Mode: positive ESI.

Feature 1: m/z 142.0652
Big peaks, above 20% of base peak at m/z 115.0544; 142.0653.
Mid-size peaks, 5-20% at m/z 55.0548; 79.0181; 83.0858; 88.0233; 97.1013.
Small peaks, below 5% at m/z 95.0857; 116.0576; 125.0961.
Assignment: Ion formula C10H8N+; adduct and structure open. Possibly formed in the source. (p = 0.98). Retention 162 s.
Assigned peaks: 115.0544 = C9H7+ (loss of HCN); 142.0653 = C10H8N+ (precursor)

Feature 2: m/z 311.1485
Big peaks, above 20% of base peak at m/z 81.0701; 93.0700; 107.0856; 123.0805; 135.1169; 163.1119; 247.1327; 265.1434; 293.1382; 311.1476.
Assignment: Ion formula C16H23O6+; adduct and structure open. (p = 1.00). Retention 164 s.
Structure candidates for C16H22O6 [M+H]+, most likely first: CC1=C(C(=O)O)OC2OC3(C)CCC4C(C)CCC1C24OO3 18%; CC1CCC2C(C3CO3)C(=O)OC3OC4(C)CCC1C32OO4 9%; something else 73%
Assigned peaks: 81.0701 = C6H9+; 93.0700 = C7H9+; 107.0856 = C8H11+; 123.0805 = C8H11O+; 135.1169 = C10H15+; 163.1119 = C11H15O+; 247.1327 = C15H19O3+ (loss of CH2O2 + H2O); 265.1434 = C15H21O4+ (loss of CH2O2); 293.1382 = C16H21O5+ (loss of H2O); 311.1476 = C16H23O6+ (precursor)

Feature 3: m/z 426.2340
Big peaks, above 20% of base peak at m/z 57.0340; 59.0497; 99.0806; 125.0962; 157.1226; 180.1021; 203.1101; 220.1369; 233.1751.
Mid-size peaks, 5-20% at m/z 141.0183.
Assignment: Ion formula C18H36NO10+; adduct and structure open. (p = 0.98). Retention 168 s.
Assigned peaks: 57.0340 = C3H5O+; 59.0497 = C3H7O+; 99.0806 = C6H11O+; 125.0962 = C8H13O+; 141.0183 = C6H5O4+; 157.1226 = C9H17O2+; 180.1021 = C10H14NO2+; 233.1751 = C12H25O4+

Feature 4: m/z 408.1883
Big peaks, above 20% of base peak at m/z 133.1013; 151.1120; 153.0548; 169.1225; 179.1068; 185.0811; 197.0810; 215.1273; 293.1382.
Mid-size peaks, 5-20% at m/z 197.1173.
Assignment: Ion C17H30NO10+, likely [M+NH4]+ of C17H26O10; structure open. (p = 0.93). Retention 168 s.
Assigned peaks: 133.1013 = C10H13+; 151.1120 = C10H15O+; 153.0548 = C8H9O3+; 169.1225 = C10H17O2+; 179.1068 = C11H15O2+; 185.0811 = C9H13O4+; 197.0810 = C10H13O4+; 197.1173 = C11H17O3+; 215.1273 = C11H19O4+; 293.1382 = C16H21O5+

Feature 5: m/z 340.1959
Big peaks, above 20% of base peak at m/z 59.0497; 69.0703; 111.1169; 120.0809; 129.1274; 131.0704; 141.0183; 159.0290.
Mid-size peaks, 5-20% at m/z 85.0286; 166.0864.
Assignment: Ion formula C14H30NO8+; adduct and structure open. (p = 1.00). Retention 175 s.
Assigned peaks: 59.0497 = C3H7O+; 69.0703 = C5H9+; 85.0286 = C4H5O2+; 111.1169 = C8H15+; 129.1274 = C8H17O+; 131.0704 = C6H11O3+; 141.0183 = C6H5O4+; 159.0290 = C6H7O5+; 166.0864 = C9H12NO2+

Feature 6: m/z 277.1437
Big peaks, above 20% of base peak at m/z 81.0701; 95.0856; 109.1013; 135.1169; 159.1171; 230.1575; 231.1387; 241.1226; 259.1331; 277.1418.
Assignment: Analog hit: 12,15-dihydroxy-7-methyl-8-oxabicyclo[11.3.0]hexadeca-2,10-dien-9-one | CC1CCCC=CC2CC(O)CC2C(O)C=CC(=O)O1 | [M+H-H2O]+ | delta +13.9793 | +O -H2. That gives C16H21O4+. The link is tentative. Retention 175 s.
Assigned peaks: 81.0701 = C6H9+; 95.0856 = C7H11+; 109.1013 = C8H13+; 135.1169 = C10H15+; 159.1171 = C12H15+; 231.1387 = C15H19O2+ (loss of CH2O2); 241.1226 = C16H17O2+ (loss of 2 H2O); 259.1331 = C16H19O3+ (loss of H2O); 277.1418 = C16H21O4+ (precursor)

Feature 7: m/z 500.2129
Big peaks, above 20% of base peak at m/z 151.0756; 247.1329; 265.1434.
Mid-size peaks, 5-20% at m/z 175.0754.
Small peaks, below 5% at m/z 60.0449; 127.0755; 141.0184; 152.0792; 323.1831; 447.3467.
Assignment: Ion C23H34NO11+, likely [M+NH4]+ of C23H30O11; structure open. (p = 0.99). Retention 177 s.
Assigned peaks: 151.0756 = C9H11O2+; 175.0754 = C11H11O2+; 247.1329 = C15H19O3+; 265.1434 = C15H21O4+

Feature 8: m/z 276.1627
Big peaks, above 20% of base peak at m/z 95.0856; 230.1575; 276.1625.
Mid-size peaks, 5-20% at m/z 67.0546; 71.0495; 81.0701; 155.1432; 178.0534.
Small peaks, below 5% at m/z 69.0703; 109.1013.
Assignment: Best formula C13H25NO3S as [M+H]+; not identified further. Retention 177 s.
Assigned peaks: 67.0546 = C5H7+; 69.0703 = C5H9+; 71.0495 = C4H7O+; 81.0701 = C6H9+; 95.0856 = C7H11+; 109.1013 = C8H13+; 155.1432 = C10H19O+; 178.0534 = C6H12NO3S+ (loss of C7H14); 230.1575 = C12H24NOS+ (loss of CH2O2); 276.1625 = C13H26NO3S+ (precursor)

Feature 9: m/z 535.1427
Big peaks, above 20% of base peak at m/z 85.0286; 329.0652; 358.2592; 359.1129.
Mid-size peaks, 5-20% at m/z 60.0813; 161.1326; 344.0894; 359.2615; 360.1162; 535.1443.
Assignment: Ion C25H27O13+, likely [M+H]+ of C25H26O13; structure open. (p = 0.94). Retention 182 s.
Assigned peaks: 85.0286 = C4H5O2+; 161.1326 = C12H17+; 329.0652 = C17H13O7+; 344.0894 = C18H16O7+•; 359.1129 = C19H19O7+; 535.1443 = C25H27O13+ (precursor)

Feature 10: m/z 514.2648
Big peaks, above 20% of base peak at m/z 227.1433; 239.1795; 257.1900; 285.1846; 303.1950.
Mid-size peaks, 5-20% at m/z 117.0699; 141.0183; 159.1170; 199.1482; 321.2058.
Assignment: Ion formula C25H40NO10+; adduct and structure open. Another ion of the same compound would help confirm this. (p = 0.90). Retention 182 s.
Assigned peaks: 117.0699 = C9H9+; 141.0183 = C6H5O4+; 159.1170 = C12H15+; 199.1482 = C15H19+; 227.1433 = C16H19O+; 239.1795 = C18H23+; 257.1900 = C18H25O+; 285.1846 = C19H25O2+; 303.1950 = C19H27O3+; 321.2058 = C19H29O4+

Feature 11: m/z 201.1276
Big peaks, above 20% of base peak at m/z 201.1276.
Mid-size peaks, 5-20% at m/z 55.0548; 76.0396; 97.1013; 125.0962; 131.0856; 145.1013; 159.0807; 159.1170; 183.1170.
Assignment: Ion formula C14H17O+; adduct and structure open. (p = 1.00). Retention 184 s.
Assigned peaks: 55.0548 = C4H7+; 97.1013 = C7H13+; 125.0962 = C8H13O+ (loss of C6H4); 131.0856 = C10H11+ (loss of C4H6O); 145.1013 = C11H13+ (loss of C3H4O); 159.0807 = C11H11O+ (loss of C3H6); 159.1170 = C12H15+ (loss of C2H2O); 183.1170 = C14H15+ (loss of H2O); 201.1276 = C14H17O+ (precursor)

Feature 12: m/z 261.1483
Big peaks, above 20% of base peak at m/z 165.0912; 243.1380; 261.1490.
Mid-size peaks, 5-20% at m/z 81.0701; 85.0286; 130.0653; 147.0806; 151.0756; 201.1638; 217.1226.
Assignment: Ion formula C16H21O3+; adduct and structure open. Likely class: Benzopyrans. (p = 1.00). Retention 185 s.
Assigned peaks: 81.0701 = C6H9+; 85.0286 = C4H5O2+; 147.0806 = C10H11O+; 151.0756 = C9H11O2+; 165.0912 = C10H13O2+ (loss of C6H8O); 217.1226 = C14H17O2+ (loss of C2H4O); 243.1380 = C16H19O2+ (loss of H2O); 261.1490 = C16H21O3+ (precursor)

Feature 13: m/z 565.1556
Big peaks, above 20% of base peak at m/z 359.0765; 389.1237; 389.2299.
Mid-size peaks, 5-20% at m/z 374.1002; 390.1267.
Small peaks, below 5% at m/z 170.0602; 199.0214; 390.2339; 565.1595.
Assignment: Ion C26H29O14+, likely [M+H]+ of C26H28O14; structure open. (p = 0.94). Retention 185 s.
Assigned peaks: 359.0765 = C18H15O8+; 374.1002 = C19H18O8+•; 389.1237 = C20H21O8+; 565.1595 = C26H29O14+ (precursor)

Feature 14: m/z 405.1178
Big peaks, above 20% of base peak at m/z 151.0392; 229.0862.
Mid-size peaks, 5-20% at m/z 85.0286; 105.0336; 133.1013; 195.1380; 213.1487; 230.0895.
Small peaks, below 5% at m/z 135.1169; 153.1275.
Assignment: Ion C20H21O9+, likely [M+H]+ of C20H20O9; structure open. (p = 0.98). Retention 190 s.
Structure candidates for C20H20O9 [M+H]+, most likely first: COc1ccc(C(=O)c2ccccc2)c(OC2OC(C(=O)O)C(O)C(O)C2O)c1 (in silico) 18%; something else 82%
Assigned peaks: 85.0286 = C4H5O2+; 105.0336 = C7H5O+; 133.1013 = C10H13+; 135.1169 = C10H15+; 151.0392 = C8H7O3+; 229.0862 = C14H13O3+

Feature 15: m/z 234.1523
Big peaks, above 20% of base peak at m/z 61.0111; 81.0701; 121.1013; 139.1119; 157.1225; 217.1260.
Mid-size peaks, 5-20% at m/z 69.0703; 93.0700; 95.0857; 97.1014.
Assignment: Tentative composition C11H24NO2S+. (p = 0.56). Retention 193 s.
Assigned peaks: 61.0111 = C2H5S+; 69.0703 = C5H9+; 81.0701 = C6H9+; 93.0700 = C7H9+; 95.0857 = C7H11+; 97.1014 = C7H13+; 121.1013 = C9H13+; 139.1119 = C9H15O+ (loss of C2H9NOS); 157.1225 = C9H17O2+ (loss of C2H7NS); 217.1260 = C11H21O2S+ (loss of NH3)

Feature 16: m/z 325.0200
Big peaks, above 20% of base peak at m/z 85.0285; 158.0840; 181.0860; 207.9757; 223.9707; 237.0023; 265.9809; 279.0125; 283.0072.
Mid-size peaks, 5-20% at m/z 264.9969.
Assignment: Ion C14H8ClF2N2O3+; neutral C14H7ClF2N2O3, RDBE 11; structure open. Retention 199 s.
Assigned peaks: 85.0285 = C4H5O2+; 237.0023 = C11H4ClF2N2+ (loss of C3H4O3); 264.9969 = C12H4ClF2N2O+ (loss of C2H4O2); 279.0125 = C13H6ClF2N2O+ (loss of CH2O2); 283.0072 = C12H6ClF2N2O2+ (loss of C2H2O)

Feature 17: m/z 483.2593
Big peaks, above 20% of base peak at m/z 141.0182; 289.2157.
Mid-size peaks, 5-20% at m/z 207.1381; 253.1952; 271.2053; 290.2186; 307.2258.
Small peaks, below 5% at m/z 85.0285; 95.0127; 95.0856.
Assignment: Tentative composition C25H39O9+. (p = 0.57). Retention 200 s.
Structure candidates for C25H38O9 [M+H]+, most likely first: 11-beta-hydroxyandrosterone-3-glucuronide, CC12CC(O)C3C(CCC4CC(OC5OC(C(=O)O)C(O)C(O)C5O)CCC43C)C1CCC2=O 40%; something else 60%
Assigned peaks: 141.0182 = C6H5O4+; 207.1381 = C13H19O2+; 253.1952 = C19H25+; 271.2053 = C19H27O+; 289.2157 = C19H29O2+; 307.2258 = C19H31O3+

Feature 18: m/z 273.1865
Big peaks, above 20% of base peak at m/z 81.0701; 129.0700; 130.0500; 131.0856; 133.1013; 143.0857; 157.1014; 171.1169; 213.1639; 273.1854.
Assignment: Ion formula C18H25O2+; adduct and structure open. (p = 0.99). Retention 203 s.
Assigned peaks: 81.0701 = C6H9+; 129.0700 = C10H9+; 131.0856 = C10H11+; 133.1013 = C10H13+; 143.0857 = C11H11+; 157.1014 = C12H13+; 171.1169 = C13H15+; 213.1639 = C16H21+ (loss of C2H4O2); 273.1854 = C18H25O2+ (precursor)

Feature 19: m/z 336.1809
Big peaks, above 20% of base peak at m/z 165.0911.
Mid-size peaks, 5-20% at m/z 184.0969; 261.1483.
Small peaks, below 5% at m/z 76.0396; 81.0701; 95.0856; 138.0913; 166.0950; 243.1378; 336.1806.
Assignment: Ion C18H26NO5+, likely [M+H]+ of C18H25NO5; structure open. (p = 0.99). Retention 203 s.
Structure candidates for C18H25NO5 [M+H]+, most likely first: alpha-CEHC glycine, Cc1c(C)c2c(c(C)c1O)CCC(C)(CCC(=O)NCC(=O)O)O2 47%; something else 53%
Assigned peaks: 81.0701 = C6H9+; 165.0911 = C10H13O2+; 184.0969 = C9H14NO3+; 261.1483 = C16H21O3+ (loss of C2H5NO2); 336.1806 = C18H26NO5+ (precursor)

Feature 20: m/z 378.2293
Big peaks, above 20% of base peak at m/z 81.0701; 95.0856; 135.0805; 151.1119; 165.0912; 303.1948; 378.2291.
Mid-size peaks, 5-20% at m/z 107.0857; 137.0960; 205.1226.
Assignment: Ion formula C21H32NO5+; adduct and structure open. (p = 0.97). Retention 206 s.
Assigned peaks: 81.0701 = C6H9+; 95.0856 = C7H11+; 107.0857 = C8H11+; 135.0805 = C9H11O+; 137.0960 = C9H13O+; 151.1119 = C10H15O+; 165.0912 = C10H13O2+; 205.1226 = C13H17O2+; 303.1948 = C19H27O3+ (loss of C2H5NO2); 378.2291 = C21H32NO5+ (precursor)

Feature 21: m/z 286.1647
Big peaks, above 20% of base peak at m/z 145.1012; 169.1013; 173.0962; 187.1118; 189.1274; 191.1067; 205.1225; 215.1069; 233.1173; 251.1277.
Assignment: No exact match. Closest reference: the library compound, C=C1C(=O)OC2C1CCC(C)C1(CCC(=O)O1)C2(C)O ([M+NH4]+ 298.1649), shifted by -12.0000 (-C). Formula C14H20O5, [M+NH4]+. The scaffold is a hypothesis. Retention 207 s.
Assigned peaks: 145.1012 = C11H13+; 169.1013 = C13H13+; 173.0962 = C12H13O+; 187.1118 = C13H15O+ (loss of CH9NO4); 189.1274 = C13H17O+ (loss of CH7NO4); 191.1067 = C12H15O2+ (loss of C2H9NO3); 205.1225 = C13H17O2+ (loss of CH7NO3); 215.1069 = C14H15O2+ (loss of H9NO3); 233.1173 = C14H17O3+ (loss of 2 H2O + NH3); 251.1277 = C14H19O4+ (loss of H2O + NH3)

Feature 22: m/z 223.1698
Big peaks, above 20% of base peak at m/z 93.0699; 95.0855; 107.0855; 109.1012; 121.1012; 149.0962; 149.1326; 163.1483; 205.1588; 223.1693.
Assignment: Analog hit: Walleminone | C=C1CC(O)C(O)C(C)C(=O)CC2C1CC2(C)C | [M+H-H2O]+ | delta -12.0000 | -C. Ion formula C14H23O2+. The scaffold is a hypothesis. Retention 213 s.
Assigned peaks: 93.0699 = C7H9+; 95.0855 = C7H11+; 107.0855 = C8H11+; 109.1012 = C8H13+; 121.1012 = C9H13+; 149.0962 = C10H13O+ (loss of C4H10O); 149.1326 = C11H17+ (loss of C3H6O2); 163.1483 = C12H19+ (loss of C2H4O2); 205.1588 = C14H21O+ (loss of H2O); 223.1693 = C14H23O2+ (precursor)

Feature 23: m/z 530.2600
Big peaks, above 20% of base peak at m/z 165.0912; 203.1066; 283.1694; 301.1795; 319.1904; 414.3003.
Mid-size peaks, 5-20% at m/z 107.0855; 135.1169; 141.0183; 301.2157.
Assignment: Ion C25H40NO11+, likely [M+NH4]+ of C25H36O11; structure open. (p = 0.96). Retention 224 s.
Assigned peaks: 107.0855 = C8H11+; 135.1169 = C10H15+; 141.0183 = C6H5O4+; 165.0912 = C10H13O2+; 203.1066 = C13H15O2+; 283.1694 = C19H23O2+; 301.1795 = C19H25O3+; 301.2157 = C20H29O2+; 319.1904 = C19H27O4+

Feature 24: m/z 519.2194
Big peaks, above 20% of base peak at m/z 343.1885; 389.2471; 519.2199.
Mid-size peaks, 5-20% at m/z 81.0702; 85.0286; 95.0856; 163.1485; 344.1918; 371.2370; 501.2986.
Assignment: Ion C25H36NaO10+, likely [M+Na]+ of C25H36O10; structure open. (p = 0.95). Retention 228 s.
Structure candidates for C25H36O10 [M+Na]+, most likely first: alpha-CMBHC glucuronide, Cc1c(C)c2c(c(C)c1OC1OC(C(=O)O)C(O)C(O)C1O)CCC(C)(CCCC(C)C(=O)O)O2 10%; something else 90%
Assigned peaks: 81.0702 = C6H9+; 85.0286 = C4H5O2+; 95.0856 = C7H11+; 163.1485 = C12H19+; 343.1885 = C19H28NaO4+; 519.2199 = C25H36NaO10+ (precursor)

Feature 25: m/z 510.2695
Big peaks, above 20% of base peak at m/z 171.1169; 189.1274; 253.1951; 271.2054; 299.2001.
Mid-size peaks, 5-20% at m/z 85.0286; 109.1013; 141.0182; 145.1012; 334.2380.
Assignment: Ion C26H40NO9+, likely [M+NH4]+ of C26H36O9; structure open. (p = 0.97). Retention 229 s.
Assigned peaks: 85.0286 = C4H5O2+; 109.1013 = C8H13+; 141.0182 = C6H5O4+; 145.1012 = C11H13+; 171.1169 = C13H15+; 189.1274 = C13H17O+; 253.1951 = C19H25+; 271.2054 = C19H27O+; 299.2001 = C20H27O2+; 334.2380 = C20H32NO3+

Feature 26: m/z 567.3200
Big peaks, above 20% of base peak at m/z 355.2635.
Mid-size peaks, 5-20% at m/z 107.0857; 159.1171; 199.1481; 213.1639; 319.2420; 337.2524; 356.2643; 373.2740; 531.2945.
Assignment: Ion formula C30H47O10+; adduct and structure open. (p = 1.00). Retention 231 s.
Assigned peaks: 107.0857 = C8H11+; 159.1171 = C12H15+; 199.1481 = C15H19+; 213.1639 = C16H21+; 337.2524 = C24H33O+; 355.2635 = C24H35O2+; 373.2740 = C24H37O3+; 531.2945 = C30H43O8+ (loss of 2 H2O)

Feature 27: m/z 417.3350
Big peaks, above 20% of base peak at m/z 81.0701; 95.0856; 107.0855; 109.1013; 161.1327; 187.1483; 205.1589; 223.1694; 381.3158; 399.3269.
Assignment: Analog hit: 24-oxocholesterol (LMST01010133) | CC(C)C(=O)CCC(C)C1CCC2C3CC=C4CC(O)CCC4(C)C3CCC12C | [M+H-H2O]+ | delta +34.0055 | +H2O2. Ion formula C27H45O3+. The link is tentative. Retention 232 s.
Assigned peaks: 81.0701 = C6H9+; 95.0856 = C7H11+; 107.0855 = C8H11+; 109.1013 = C8H13+; 161.1327 = C12H17+; 187.1483 = C14H19+; 223.1694 = C14H23O2+; 399.3269 = C27H43O2+ (loss of H2O)

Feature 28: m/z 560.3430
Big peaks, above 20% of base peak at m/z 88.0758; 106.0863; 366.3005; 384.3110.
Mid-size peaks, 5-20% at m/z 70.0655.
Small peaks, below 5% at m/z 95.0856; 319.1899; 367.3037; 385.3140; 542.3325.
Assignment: Tentative composition C28H50NO10+. (p = 0.83). Retention 237 s.
Assigned peaks: 70.0655 = C4H8N+; 88.0758 = C4H10NO+; 106.0863 = C4H12NO2+; 366.3005 = C22H40NO3+; 384.3110 = C22H42NO4+; 542.3325 = C28H48NO9+ (loss of H2O)

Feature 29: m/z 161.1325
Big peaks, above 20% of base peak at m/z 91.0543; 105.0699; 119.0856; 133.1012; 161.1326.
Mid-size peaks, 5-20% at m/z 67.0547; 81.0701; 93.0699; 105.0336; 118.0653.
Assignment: Ion formula C12H17+; adduct and structure open. (p = 0.99). Retention 238 s.
Assigned peaks: 67.0547 = C5H7+ (loss of C7H10); 81.0701 = C6H9+ (loss of C6H8); 91.0543 = C7H7+ (loss of C5H10); 93.0699 = C7H9+ (loss of C5H8); 105.0699 = C8H9+ (loss of C4H8); 119.0856 = C9H11+ (loss of C3H6); 133.1012 = C10H13+ (loss of C2H4); 161.1326 = C12H17+ (precursor)

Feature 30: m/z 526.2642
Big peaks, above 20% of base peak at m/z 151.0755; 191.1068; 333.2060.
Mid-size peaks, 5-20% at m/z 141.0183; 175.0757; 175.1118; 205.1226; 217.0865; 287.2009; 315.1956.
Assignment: Ion C26H40NO10+, likely [M+NH4]+ of C26H36O10; structure open. (p = 0.97). Retention 240 s.
Assigned peaks: 141.0183 = C6H5O4+; 151.0755 = C9H11O2+; 175.0757 = C11H11O2+; 175.1118 = C12H15O+; 191.1068 = C12H15O2+; 205.1226 = C13H17O2+; 217.0865 = C13H13O3+; 287.2009 = C19H27O2+; 315.1956 = C20H27O3+; 333.2060 = C20H29O4+

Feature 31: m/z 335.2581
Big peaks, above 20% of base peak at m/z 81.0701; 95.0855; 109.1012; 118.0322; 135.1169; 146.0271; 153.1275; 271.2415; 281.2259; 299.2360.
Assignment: Ion C21H35O3+, likely [M+H]+ of C21H34O3; structure open. (p = 0.87). Retention 243 s.
Structure candidates for C21H34O3 [M+H]+, most likely first: CC(=O)C1CCC2C3CC(O)C4CC(O)CCC4(C)C3CCC12C 18%; 5alpha-pregnan-3alpha,11beta-diol-20-one, CC(=O)C1CCC2C3CCC4CC(O)CCC4(C)C3C(O)CC12C 9%; 3alpha,12alpha-Dihydroxy-5beta-pregnan-20-one, CC(=O)C1CCC2C3CCC4CC(O)CCC4(C)C3CC(O)C12C 8%; CC(=O)C1(O)CCC2C3CCC4CC(O)CCC4(C)C3CCC21C 7%; something else 58%
Assigned peaks: 81.0701 = C6H9+; 95.0855 = C7H11+; 109.1012 = C8H13+; 135.1169 = C10H15+; 153.1275 = C10H17O+; 271.2415 = C20H31+ (loss of CH2O2 + H2O); 281.2259 = C21H29+ (loss of 3 H2O); 299.2360 = C21H31O+ (loss of 2 H2O)

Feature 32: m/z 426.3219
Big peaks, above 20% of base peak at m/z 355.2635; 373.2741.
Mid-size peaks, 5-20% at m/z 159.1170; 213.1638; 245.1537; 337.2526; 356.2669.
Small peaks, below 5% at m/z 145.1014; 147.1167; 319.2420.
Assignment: [M+NH4]+, C24H40O5, CC(CCC(=O)O)C1CCC2C3C(O)CC4CC(O)CCC4(C)C3CC(O)C12C, cholic acid [level 2]. Retention 257 s.
Assigned peaks: 145.1014 = C11H13+; 147.1167 = C11H15+; 159.1170 = C12H15+; 213.1638 = C16H21+; 337.2526 = C24H33O+ (loss of H11NO4); 355.2635 = C24H35O2+ (loss of H9NO3); 373.2741 = C24H37O3+ (loss of 2 H2O + NH3)

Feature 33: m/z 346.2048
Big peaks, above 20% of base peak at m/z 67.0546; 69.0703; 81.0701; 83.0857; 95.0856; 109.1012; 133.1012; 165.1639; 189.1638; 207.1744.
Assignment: Ion formula C17H32NO4S+; adduct and structure open. (p = 0.97). Retention 262 s.
Assigned peaks: 67.0546 = C5H7+; 69.0703 = C5H9+; 81.0701 = C6H9+; 83.0857 = C6H11+; 95.0856 = C7H11+; 109.1012 = C8H13+; 133.1012 = C10H13+; 165.1639 = C12H21+; 189.1638 = C14H21+; 207.1744 = C14H23O+

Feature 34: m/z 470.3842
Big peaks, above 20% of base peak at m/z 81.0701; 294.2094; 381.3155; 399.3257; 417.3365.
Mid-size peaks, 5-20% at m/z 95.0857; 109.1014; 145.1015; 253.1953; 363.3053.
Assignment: Ion C27H52NO5+, likely [M+NH4]+ of C27H48O5; structure open. (p = 0.97). Retention 263 s.
Structure candidates for C27H48O5 [M+NH4]+, most likely first: 5beta-Bufol, CC(CCCC(C)(O)CO)C1CCC2C3C(O)CC4CC(O)CCC4(C)C3CC(O)C12C 14%; 5b-Cholestane-3a,7a,12a,24,25-pentol, CC(CCC(O)C(C)(C)O)C1CCC2C3C(O)CC4CC(O)CCC4(C)C3CC(O)C12C 8%; 5b-Cholestane-3a,7a,12a,23R,25-pentol, CC(CC(O)CC(C)(C)O)C1CCC2C3C(O)CC4CC(O)CCC4(C)C3CC(O)C12C 5%; 5beta-cholestane-3alpha,7alpha,12alpha,24,26-pentol, CC(CO)C(O)CCC(C)C1CCC2C3C(O)CC4CC(O)CCC4(C)C3CC(O)C12C 4%; something else 69%
Assigned peaks: 81.0701 = C6H9+; 95.0857 = C7H11+; 109.1014 = C8H13+; 145.1015 = C11H13+; 253.1953 = C19H25+; 381.3155 = C27H41O+ (loss of H11NO4); 399.3257 = C27H43O2+ (loss of H9NO3); 417.3365 = C27H45O3+ (loss of 2 H2O + NH3)

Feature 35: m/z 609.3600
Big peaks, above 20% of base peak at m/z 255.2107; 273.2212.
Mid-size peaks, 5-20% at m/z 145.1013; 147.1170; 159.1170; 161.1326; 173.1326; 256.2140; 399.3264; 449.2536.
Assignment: Ion C33H53O10+, likely [M+H]+ of C33H52O10; structure open. (p = 0.96). Retention 267 s.
Assigned peaks: 145.1013 = C11H13+; 147.1170 = C11H15+; 159.1170 = C12H15+; 161.1326 = C12H17+; 173.1326 = C13H17+; 255.2107 = C19H27+; 273.2212 = C19H29O+; 399.3264 = C27H43O2+; 449.2536 = C25H37O7+

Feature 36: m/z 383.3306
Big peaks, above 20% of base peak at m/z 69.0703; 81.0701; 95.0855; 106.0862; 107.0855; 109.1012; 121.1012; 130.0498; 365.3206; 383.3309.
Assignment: Ion formula C27H43O+; adduct and structure open. (p = 1.00). Retention 270 s.
Assigned peaks: 69.0703 = C5H9+; 81.0701 = C6H9+; 95.0855 = C7H11+; 107.0855 = C8H11+; 109.1012 = C8H13+; 121.1012 = C9H13+; 365.3206 = C27H41+ (loss of H2O); 383.3309 = C27H43O+ (precursor)

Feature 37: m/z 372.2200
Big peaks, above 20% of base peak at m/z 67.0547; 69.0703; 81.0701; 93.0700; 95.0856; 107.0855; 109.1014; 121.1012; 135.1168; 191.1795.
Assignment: Ion formula C19H34NO4S+; adduct and structure open. (p = 0.96). Retention 272 s.
Assigned peaks: 67.0547 = C5H7+; 69.0703 = C5H9+; 81.0701 = C6H9+; 93.0700 = C7H9+; 95.0856 = C7H11+; 107.0855 = C8H11+; 109.1014 = C8H13+; 121.1012 = C9H13+; 135.1168 = C10H15+; 191.1795 = C14H23+

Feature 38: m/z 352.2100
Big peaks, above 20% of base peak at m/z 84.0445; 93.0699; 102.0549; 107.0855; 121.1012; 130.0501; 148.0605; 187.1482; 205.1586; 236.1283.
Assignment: Level 3: related to FA 16:3 amide of glutamic acid, with -C2H4 (-28.0313 Da). That gives C19H29NO5 ([M+H]+). Likely change: C2H4 fewer (chain two carbons shorter). The formula is firmer than the structure. Retention 274 s.
Assigned peaks: 84.0445 = C4H6NO+; 93.0699 = C7H9+; 102.0549 = C4H8NO2+; 107.0855 = C8H11+; 121.1012 = C9H13+; 130.0501 = C5H8NO3+; 148.0605 = C5H10NO4+; 187.1482 = C14H19+; 205.1586 = C14H21O+

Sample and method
Organism: Homo sapiens
Instrument: Q Exactive
Study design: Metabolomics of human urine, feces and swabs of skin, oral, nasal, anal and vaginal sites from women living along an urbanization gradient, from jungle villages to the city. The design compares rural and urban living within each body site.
Method: C18 positive ESI, Q Exactive
Clinical group: healthy
Material: urine
Extract: methanol
Data set: Amerindians UrbanizationGradient
Accession: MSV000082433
